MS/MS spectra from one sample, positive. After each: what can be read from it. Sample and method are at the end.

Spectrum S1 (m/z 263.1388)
[105.0702,18] [C8H9+],
[109.0648,16] [C7H9O+],
[119.0858,17] [C9H11+],
[123.0808,17] [C8H11O+],
[145.1010,18] [C11H13+],
[157.1013,17] [C12H13+],
[161.0963,16] [C11H13O+],
[162.0916,18] [C10H12NO+],
[176.1070,29] [C11H14NO+ (loss of C3H5NO2)],
[202.1231,25] [C13H16NO+ (loss of CH3NO2)],
[203.1067,21] [C13H15O2+ (loss of CH4N2O)],
[217.1336,42] [C13H17N2O+ (loss of CH2O2)],
[218.1182,21] [C13H16NO2+ (loss of CH3NO)],
[245.0913,25],
[245.1297,169] [C14H17N2O2+ (loss of H2O)],
[246.1133,23] [C14H16NO3+ (loss of NH3)],
[246.1491,38],
[263.1398,999] [C14H19N2O3+ precursor]
-> Composition C14H19N2O3+; not identified further. (p = 0.96). tR 2.9 min.

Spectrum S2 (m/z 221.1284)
[84.0811,26] [C5H10N+],
[90.9771,94],
[101.0601,22] [C5H9O2+],
[105.0701,29] [C8H9+],
[119.0856,31] [C9H11+],
[120.0809,31] [C8H10N+],
[133.1010,23] [C10H13+ (loss of C2H4N2O2)],
[147.1167,23] [C11H15+ (loss of CH2N2O2)],
[152.1073,41] [C9H14NO+ (loss of C3H3NO)],
[161.0961,59] [C11H13O+ (loss of CH4N2O)],
[175.1089,33],
[175.1243,50] [C11H15N2+ (loss of CH2O2)],
[176.1065,31] [C11H14NO+ (loss of CH3NO)],
[180.1013,29],
[203.1183,422] [C12H15N2O+ (loss of H2O)],
[204.1019,40] [C12H14NO2+ (loss of NH3)],
[206.1052,31],
[221.1285,999] [C12H17N2O2+ precursor]
-> Composition C12H17N2O2+; not identified further. (p = 0.99). tR 3.0 min.

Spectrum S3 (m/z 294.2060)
[84.0815,22] [C5H10N+],
[86.0970,28] [C5H12N+],
[120.0810,38] [C8H10N+],
[161.0962,18] [C11H13O+],
[166.0860,29] [C9H12NO2+],
[178.1593,23] [C12H20N+],
[179.1064,12] [C11H15O2+],
[203.1069,17],
[220.1332,11] [C13H18NO2+ (loss of C4H10O)],
[221.1168,37] [C13H17O3+ (loss of C4H11N)],
[230.1188,14],
[248.1655,11] [C15H22NO2+ (loss of C2H6O)],
[249.1244,23],
[276.1209,34],
[276.1632,24],
[276.1970,26] [C17H26NO2+ (loss of H2O)],
[277.1193,22],
[294.2067,999] [C17H28NO3+ precursor]
-> Composition C17H28NO3+; not identified further. (p = 0.98). tR 3.0 min.

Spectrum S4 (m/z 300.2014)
[89.0602,999] [C4H9O2+],
[133.0859,616] [C6H13O3+],
[177.1120,163],
[195.1225,41] [C8H19O5+],
[239.1487,37],
[283.1748,469] [C12H27O7+ (loss of NH3)]
-> C12H26O7, seen as [M+NH4]+; assigned to Hexaethylene glycol, OCCOCCOCCOCCOCCOCCO. (p = 0.95). tR 3.0 min.
Chance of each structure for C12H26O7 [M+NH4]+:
- Hexaethylene glycol, OCCOCCOCCOCCOCCOCCO, p=95%
- something else, p=5%

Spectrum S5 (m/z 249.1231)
[188.0936,41],
[203.1186,86] [C12H15N2O+ (loss of CH2O2)],
[204.1018,26],
[216.0893,64],
[231.1129,999] [C13H15N2O2+ (loss of H2O)],
[232.0967,32],
[249.1235,665] [C13H17N2O3+ precursor]
-> Composition C13H17N2O3+; not identified further. (p = 1.00). tR 3.0 min.

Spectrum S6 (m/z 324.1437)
[86.0968,23],
[111.0443,176] [C6H7O2+],
[120.0808,31],
[149.0595,23],
[191.0696,56],
[219.0652,224] [C12H11O4+],
[221.0446,108] [C11H9O5+],
[233.0812,23],
[261.0755,96] [C14H13O5+ (loss of C2H9NO)],
[279.0861,999] [C14H15O6+ (loss of C2H7N)],
[279.1354,40],
[306.1346,36],
[306.1709,28],
[307.1265,58]
-> Ion formula probably C16H22NO6+. (p = 0.83). tR 3.0 min.

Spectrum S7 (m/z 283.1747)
[89.0602,999] [C4H9O2+],
[127.0755,22],
[133.0860,467] [C6H13O3+],
[177.1121,76] [C8H17O4+],
[195.1238,24] [C8H19O5+ (loss of C4H8O2)],
[239.1488,28] [C10H23O6+ (loss of C2H4O)],
[248.1273,30],
[265.1180,26],
[265.1539,79],
[283.1706,162]
-> Putatively Hexaethylene glycol (C12H26O7, [M+H]+): C(COCCOCCOCCOCCO)OCCO A positional isomer or stereoisomer could give the same spectrum. May be an in-source fragment of S4. tR 3.0 min.

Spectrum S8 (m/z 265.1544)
[86.0970,20],
[120.0810,73] [C8H10N+],
[124.0754,19],
[159.1169,18],
[162.0913,28] [C10H12NO+],
[176.1064,17],
[203.1538,19],
[204.1387,18],
[206.1172,17],
[219.1499,125] [C13H19N2O+ (loss of CH2O2)],
[220.0962,29],
[229.1364,20],
[233.1276,17],
[247.1098,26],
[247.1444,542] [C14H19N2O2+ (loss of H2O)],
[248.0904,21],
[248.1266,29],
[265.1547,999] [C14H21N2O3+ precursor]
-> Composition C14H21N2O3+; not identified further. (p = 1.00). tR 3.1 min.

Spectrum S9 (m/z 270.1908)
[89.0602,656] [C4H9O2+],
[95.0494,23],
[103.0757,999] [C5H11O2+],
[133.0860,450] [C6H13O3+],
[147.1016,284] [C7H15O3+],
[165.1119,24],
[177.1123,69] [C8H17O4+ (loss of C3H11NO2)],
[196.1335,22],
[209.1385,38],
[210.1487,28],
[252.1224,34],
[252.1965,21],
[253.1192,39],
[253.1644,638] [C11H25O6+ (loss of NH3)]
-> C11H24O6, seen as [M+NH4]+; assigned to 2,5,8,11,14-Pentaoxahexadecan-16-ol, COCCOCCOCCOCCOCCO. (p = 0.95). tR 3.2 min.
Chance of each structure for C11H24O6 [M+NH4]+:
- 2,5,8,11,14-Pentaoxahexadecan-16-ol, COCCOCCOCCOCCOCCO, p=95%
- something else, p=5%

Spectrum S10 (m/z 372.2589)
[86.0970,25],
[87.0446,26],
[89.0602,999] [C4H9O2+],
[133.0860,928] [C6H13O3+],
[177.1121,240] [C8H17O4+],
[221.1381,48],
[239.1485,57] [C10H23O6+],
[283.1745,60],
[319.1177,20],
[327.2011,819] [C14H31O8+ (loss of C2H7N)],
[331.1238,24],
[337.1277,38],
[355.1416,21],
[372.2584,51] [C16H38NO8+ precursor]
-> Likely formula C16H34O8 ([M+NH4]+, ion C16H38NO8+). (p = 0.96). tR 3.2 min.
Chance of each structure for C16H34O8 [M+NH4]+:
- CCOCCOCCOCCOCCOCCOCCOCCO, p=20%
- something else, p=80%

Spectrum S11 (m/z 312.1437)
[80.0500,142] [C5H6N+],
[88.0398,99] [C3H6NO2+],
[95.0860,186] [C7H11+],
[126.0551,99] [C6H8NO2+],
[133.1012,127] [C10H13+],
[152.0706,122] [C8H10NO2+],
[161.0960,246] [C11H13O+],
[175.1116,129] [C12H15O+],
[191.1065,94] [C12H15O2+],
[193.1225,193] [C12H17O2+],
[198.0760,114] [C9H12NO4+],
[202.1227,136] [C13H16NO+],
[203.1065,130] [C13H15O2+],
[220.1331,198] [C13H18NO2+ (loss of C2H4O4)],
[248.1278,306] [C14H18NO3+ (loss of CH2O2 + H2O)],
[266.1385,936] [C14H20NO4+ (loss of CH2O2)],
[294.1342,182] [C15H20NO5+ (loss of H2O)],
[312.1445,999] [C15H22NO6+ precursor]
-> [M+H]+, C15H21NO6, CC(=CC=CC(C)C(=O)O)C1CNC(C(=O)O)C1CC(=O)O, 3-Pyrrolidineacetic acid, 2-carboxy-4-[(1Z,3E,5R)-5-carboxy-1-methyl-1,3-hexadien-1-yl]-, (2S,3S,4S)- [level 2]. tR 3.3 min.

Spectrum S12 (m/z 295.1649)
[84.0815,59] [C5H10N+],
[86.0969,79] [C5H12N+],
[91.0545,73] [C7H7+],
[119.0492,61] [C8H7O+],
[124.0759,164] [C7H10NO+],
[136.0757,871] [C8H10NO+],
[138.0914,85] [C8H12NO+],
[189.1037,73] [C11H13N2O+],
[231.1145,66],
[232.0972,59] [C13H14NO3+ (loss of C2H9NO)],
[245.1296,112] [C14H17N2O2+ (loss of CH6O2)],
[249.1255,57],
[250.1441,244] [C14H20NO3+ (loss of CH3NO)],
[263.1387,218],
[277.1174,140],
[277.1540,246],
[278.1393,119] [C15H20NO4+ (loss of NH3)],
[295.1664,999] [C15H23N2O4+ precursor]
-> Likely formula C15H22N2O4 ([M+H]+, ion C15H23N2O4+). (p = 0.93). tR 3.3 min.

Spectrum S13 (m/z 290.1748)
[85.0652,30] [C5H9O+],
[121.0652,11] [C8H9O+],
[209.1172,11] [C12H17O3+ (loss of C5H7N)],
[212.1431,16] [C15H18N+ (loss of C2H6O3)],
[225.1486,13] [C13H21O3+ (loss of C4H3N)],
[230.1549,12] [C15H20NO+ (loss of C2H4O2)],
[237.1120,19],
[244.1340,12] [C15H18NO2+ (loss of C2H6O)],
[244.1705,10] [C16H22NO+ (loss of CH2O2)],
[245.1291,10],
[246.1503,12] [C15H20NO2+ (loss of C2H4O)],
[246.1841,10],
[254.1547,12] [C17H20NO+ (loss of 2 H2O)],
[255.1222,13],
[272.1292,16],
[272.1644,41] [C17H22NO2+ (loss of H2O)],
[273.1259,13],
[290.1746,999] [C17H24NO3+ precursor]
-> Composition C17H24NO3+; not identified further. (p = 0.95). tR 3.3 min.

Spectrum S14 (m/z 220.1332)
[109.0648,15],
[110.0606,14],
[128.0709,14],
[132.0809,18],
[159.1043,45],
[160.0754,17],
[174.0913,20],
[174.1275,114] [C12H16N+ (loss of CH2O2)],
[175.0864,19],
[187.0992,14],
[192.1023,15],
[202.0863,23],
[202.1226,660] [C13H16NO+ (loss of H2O)],
[202.1587,40],
[220.1333,999] [C13H18NO2+ precursor]
-> Composition C13H18NO2+; not identified further. (p = 1.00). tR 3.4 min.

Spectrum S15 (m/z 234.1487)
[83.0861,26] [C6H11+],
[97.0651,38] [C6H9O+],
[98.0968,27] [C6H12N+],
[109.0650,24] [C7H9O+],
[110.0967,156] [C7H12N+],
[137.0598,59] [C8H9O2+ (loss of C6H11N)],
[141.0546,45],
[174.0912,16] [C11H12NO+ (loss of C3H8O)],
[175.0857,16],
[188.1069,16] [C12H14NO+ (loss of C2H6O)],
[189.1024,43],
[190.1220,18],
[199.0961,42],
[216.1021,69],
[216.1381,35] [C14H18NO+ (loss of H2O)],
[216.1743,39],
[217.0963,16],
[234.1483,999] [C14H20NO2+ precursor]
-> Composition C14H20NO2+; not identified further. (p = 0.97). tR 3.4 min.

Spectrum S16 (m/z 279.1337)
[86.0970,66] [C5H12N+],
[111.0441,91] [C6H7O2+],
[124.0759,82] [C7H10NO+],
[138.0916,65] [C8H12NO+],
[145.1013,81] [C11H13+],
[147.0915,700] [C9H11N2+],
[149.0233,68] [C8H5O3+],
[163.0865,593] [C9H11N2O+],
[173.0962,64] [C12H13O+],
[216.1022,93] [C13H14NO2+ (loss of CH5NO2)],
[219.0564,122],
[233.1284,120] [C13H17N2O2+ (loss of CH2O2)],
[234.1114,116],
[247.1084,94] [C13H15N2O3+ (loss of CH4O)],
[261.1230,317],
[261.1588,166],
[262.1069,107],
[279.1336,999] [C14H19N2O4+ precursor]
-> Composition C14H19N2O4+; not identified further. (p = 0.91). tR 3.4 min.

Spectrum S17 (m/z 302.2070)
[86.0970,248] [C5H12N+],
[95.0859,30],
[99.0443,26],
[105.0699,26],
[132.1019,306] [C6H14NO2+],
[143.1179,999] [C7H15N2O+],
[157.1335,96] [C8H17N2O+],
[171.1128,597] [C8H15N2O2+],
[179.1061,29],
[185.1293,32],
[203.1390,333] [C9H19N2O3+ (loss of C5H9NO)],
[207.1020,27],
[221.1172,41],
[249.1125,76],
[267.1220,78],
[284.1638,31],
[285.1346,57],
[302.2109,390] [C14H28N3O4+ precursor]
-> Likely formula C14H27N3O4 ([M+H]+, ion C14H28N3O4+). (p = 0.96). tR 3.4 min.
Chance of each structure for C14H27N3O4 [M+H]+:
- Ala-Val-Leu, CC(C)CC(NC(=O)C(NC(=O)C(C)N)C(C)C)C(=O)O, p=9%
- Ala-Val-Ile, CCC(C)C(NC(=O)C(NC(=O)C(C)N)C(C)C)C(=O)O, p=6%
- something else, p=85%

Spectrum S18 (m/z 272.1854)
[84.0815,50] [C5H10N+],
[85.0653,139] [C5H9O+],
[86.0607,61] [C4H8NO+],
[86.0970,87] [C5H12N+],
[87.0445,86] [C4H7O2+],
[95.0858,55] [C7H11+],
[98.0604,124] [C5H8NO+],
[101.0601,197] [C5H9O2+],
[104.0710,91] [C4H10NO2+],
[107.0859,61] [C8H11+],
[140.1068,199] [C8H14NO+],
[168.1019,166] [C9H14NO2+],
[204.1230,999] [C9H18NO4+ (loss of C5H8)],
[219.1019,106],
[237.1113,197],
[254.1750,98] [C14H24NO3+ (loss of H2O)],
[255.1208,104],
[272.1862,355] [C14H26NO4+ precursor]
-> Ion formula probably C14H26NO4+. (p = 0.80). tR 3.5 min.

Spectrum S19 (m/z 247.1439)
[91.0547,10] [C7H7+],
[98.0606,11] [C5H8NO+],
[119.0859,11] [C9H11+],
[124.0873,24],
[131.0858,9] [C10H11+],
[148.0755,12] [C9H10NO+ (loss of C5H9NO)],
[159.1169,11] [C12H15+ (loss of C2H4N2O2)],
[186.1148,18],
[191.0816,11] [C10H11N2O2+ (loss of C4H8)],
[201.1403,54],
[202.1231,15] [C13H16NO+ (loss of CH3NO)],
[203.1546,22] [C13H19N2+ (loss of CO2)],
[206.1052,15],
[214.1102,11],
[229.0974,18],
[229.1338,235] [C14H17N2O+ (loss of H2O)],
[230.1176,12] [C14H16NO2+ (loss of NH3)],
[247.1447,999] [C14H19N2O2+ precursor]
-> Composition C14H19N2O2+; not identified further. (p = 0.99). tR 3.5 min.

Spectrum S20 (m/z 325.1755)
[101.0421,16],
[124.0760,18] [C7H10NO+],
[138.0916,20] [C8H12NO+],
[140.0706,16] [C7H10NO2+],
[209.1177,15] [C12H17O3+],
[234.1135,15] [C13H16NO3+ (loss of C3H9NO2)],
[251.1390,268] [C13H19N2O3+ (loss of C3H6O2)],
[262.1063,19],
[266.1624,233] [C14H22N2O3+•],
[279.1350,29] [C14H19N2O4+ (loss of C2H6O)],
[290.1036,17],
[295.1282,21],
[307.1281,49],
[307.1636,19],
[308.1148,23],
[308.1530,16],
[310.1521,187] [C15H22N2O5+•],
[325.1765,999] [C16H25N2O5+ precursor]
-> Ion formula probably C16H25N2O5+. (p = 0.69). tR 3.5 min.

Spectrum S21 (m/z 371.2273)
[84.0450,23],
[86.0969,21],
[87.0446,41] [C4H7O2+],
[89.0602,999] [C4H9O2+],
[129.0659,21],
[133.0860,547] [C6H13O3+],
[177.1122,101] [C8H17O4+],
[371.2283,26] [C16H35O9+ precursor]
-> C16H34O9, seen as [M+H]+; assigned to Octaethylene glycol, OCCOCCOCCOCCOCCOCCOCCOCCO. (p = 0.92). tR 3.5 min.
Chance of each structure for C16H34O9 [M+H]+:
- Octaethylene glycol, OCCOCCOCCOCCOCCOCCOCCOCCO, p=92%
- something else, p=8%

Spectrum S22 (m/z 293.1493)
[123.0802,42] [C8H11O+],
[124.0758,65] [C7H10NO+],
[136.0758,48] [C8H10NO+],
[138.0916,42] [C8H12NO+],
[152.0705,46] [C8H10NO2+],
[180.1015,78] [C10H14NO2+],
[202.1230,41] [C13H16NO+ (loss of C2H5NO3)],
[220.0969,55] [C12H14NO3+ (loss of C3H7NO)],
[230.1177,62] [C14H16NO2+ (loss of CH5NO2)],
[233.1307,76],
[234.1124,58] [C13H16NO3+ (loss of C2H5NO)],
[247.1441,114] [C14H19N2O2+ (loss of CH2O2)],
[248.1280,185] [C14H18NO3+ (loss of CH3NO)],
[257.1264,43],
[261.1231,72] [C14H17N2O3+ (loss of CH4O)],
[275.1394,305] [C15H19N2O3+ (loss of H2O)],
[276.1222,98],
[293.1499,999] [C15H21N2O4+ precursor]
-> Composition C15H21N2O4+; not identified further. (p = 1.00). tR 3.6 min.

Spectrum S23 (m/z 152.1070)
[83.0862,13],
[91.0548,12],
[93.0703,44] [C7H9+ (loss of C2H5NO)],
[96.0448,10],
[107.0858,56] [C8H11+ (loss of CH3NO)],
[108.0812,10],
[109.0654,14] [C7H9O+ (loss of C2H5N)],
[109.0890,25],
[110.0603,31] [C6H8NO+ (loss of C3H6)],
[110.0968,22] [C7H12N+ (loss of C2H2O)],
[111.0807,308] [C7H11O+ (loss of C2H3N)],
[124.0759,11],
[124.1122,174] [C8H14N+ (loss of CO)],
[134.0963,16] [C9H12N+ (loss of H2O)],
[135.0441,26],
[135.0804,21] [C9H11O+ (loss of NH3)],
[137.0836,339] [C8H11NO+•],
[152.1070,999] [C9H14NO+ precursor]
-> Composition C9H14NO+; not identified further. (p = 1.00). tR 3.6 min.

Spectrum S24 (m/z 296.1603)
[83.0496,9] [C5H7O+],
[87.0446,13] [C4H7O2+],
[89.0603,14],
[99.0444,7],
[103.0394,28] [C4H7O3+],
[131.0701,10] [C6H11O3+],
[147.0793,8],
[161.0959,10] [C11H13O+],
[162.1026,207] [C9H12N3+],
[233.1170,7],
[236.1644,11],
[251.1397,11] [C13H19N2O3+ (loss of CH3NO)],
[261.1126,9],
[278.1455,25],
[278.1765,12],
[278.2088,23],
[279.1331,18],
[296.1599,999] [C14H22N3O4+ precursor]
-> Ion formula probably C14H22N3O4+. (p = 0.53). tR 3.7 min.

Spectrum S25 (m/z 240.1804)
[89.0602,33],
[103.0758,999] [C5H11O2+],
[133.0860,27],
[147.1016,165] [C7H15O3+ (loss of C3H11NO2)],
[223.1540,141] [C10H23O5+ (loss of NH3)]
-> C10H22O5, seen as [M+NH4]+; assigned to Tetraglyme, COCCOCCOCCOCCOC. Class: Organooxygen compounds. (p = 0.97). tR 3.7 min.
Chance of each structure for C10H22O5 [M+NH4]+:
- Tetraglyme, COCCOCCOCCOCCOC, p=97%
- something else, p=3%

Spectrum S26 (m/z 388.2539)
[87.0447,42] [C4H7O2+],
[89.0602,999] [C4H9O2+],
[133.0860,715] [C6H13O3+],
[177.1122,184] [C8H17O4+],
[283.1753,33],
[327.2017,29],
[335.1501,25],
[353.1196,24],
[353.1609,23],
[371.2274,263] [C16H35O9+ (loss of NH3)],
[388.2510,35] [C16H38NO9+ precursor]
-> C16H34O9, seen as [M+NH4]+; assigned to Octaethylene glycol, OCCOCCOCCOCCOCCOCCOCCOCCO. (p = 0.90). tR 3.7 min.
Chance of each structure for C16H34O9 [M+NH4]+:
- Octaethylene glycol, OCCOCCOCCOCCOCCOCCOCCOCCO, p=90%
- something else, p=10%

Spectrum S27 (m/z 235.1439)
[105.0702,34],
[119.0861,27],
[146.0840,39],
[147.0807,25],
[147.1174,22],
[161.0957,31],
[175.0742,34],
[175.1091,34],
[175.1249,37],
[188.0942,38],
[189.1274,27],
[190.0860,32],
[190.1227,26],
[203.1179,999] [C12H15N2O+ (loss of CH4O)],
[217.0971,27],
[217.1352,100],
[218.1184,33],
[235.1446,710] [C13H19N2O2+ precursor]
-> Composition C13H19N2O2+; not identified further. (p = 0.96). tR 3.7 min.

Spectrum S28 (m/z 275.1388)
[105.0702,22] [C8H9+],
[110.0604,27] [C6H8NO+],
[112.0762,22] [C6H10NO+],
[119.0861,20] [C9H11+],
[133.1014,22] [C10H13+],
[145.1015,21] [C11H13+],
[146.0601,36] [C9H8NO+],
[148.0758,25] [C9H10NO+],
[150.0917,21] [C9H12NO+],
[161.1324,75] [C12H17+],
[214.1226,98] [C14H16NO+ (loss of CH3NO2)],
[215.1052,47],
[230.1171,37] [C14H16NO2+ (loss of CH3NO)],
[240.1025,22] [C15H14NO2+ (loss of H2O + NH3)],
[247.1444,41] [C14H19N2O2+ (loss of CO)],
[257.1289,302] [C15H17N2O2+ (loss of H2O)],
[258.1124,225] [C15H16NO3+ (loss of NH3)],
[275.1393,999] [C15H19N2O3+ precursor]
-> Composition C15H19N2O3+; not identified further. (p = 0.99). tR 3.8 min.

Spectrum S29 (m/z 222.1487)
[79.0548,52] [C6H7+],
[99.0442,20] [C5H7O2+],
[107.0858,82] [C8H11+],
[108.0812,38] [C7H10N+],
[121.0646,22] [C8H9O+],
[122.0964,20] [C8H12N+],
[124.1123,60] [C8H14N+ (loss of C5H6O2)],
[150.0915,90] [C9H12NO+ (loss of C4H8O)],
[163.0865,69],
[176.1056,33],
[176.1433,47] [C12H18N+ (loss of CH2O2)],
[177.1022,36],
[179.1062,33] [C11H15O2+ (loss of C2H5N)],
[180.1133,39],
[194.1174,26] [C11H16NO2+ (loss of C2H4)],
[204.0987,56],
[204.1381,191] [C13H18NO+ (loss of H2O)],
[222.1484,999] [C13H20NO2+ precursor]
-> Ion formula probably C13H20NO2+. (p = 0.79). tR 3.8 min.

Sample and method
Source given for the study: environmental samples
Acquired on: Q Exactive
Study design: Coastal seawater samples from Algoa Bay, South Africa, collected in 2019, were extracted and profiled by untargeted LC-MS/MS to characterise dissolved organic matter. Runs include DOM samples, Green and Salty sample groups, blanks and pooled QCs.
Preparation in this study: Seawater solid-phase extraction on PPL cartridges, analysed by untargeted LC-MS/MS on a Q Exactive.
Extract: PPL solid-phase extraction
Material: coastal sea water DOM
Data set: Coastla Survey from Algoa Bay South Africa
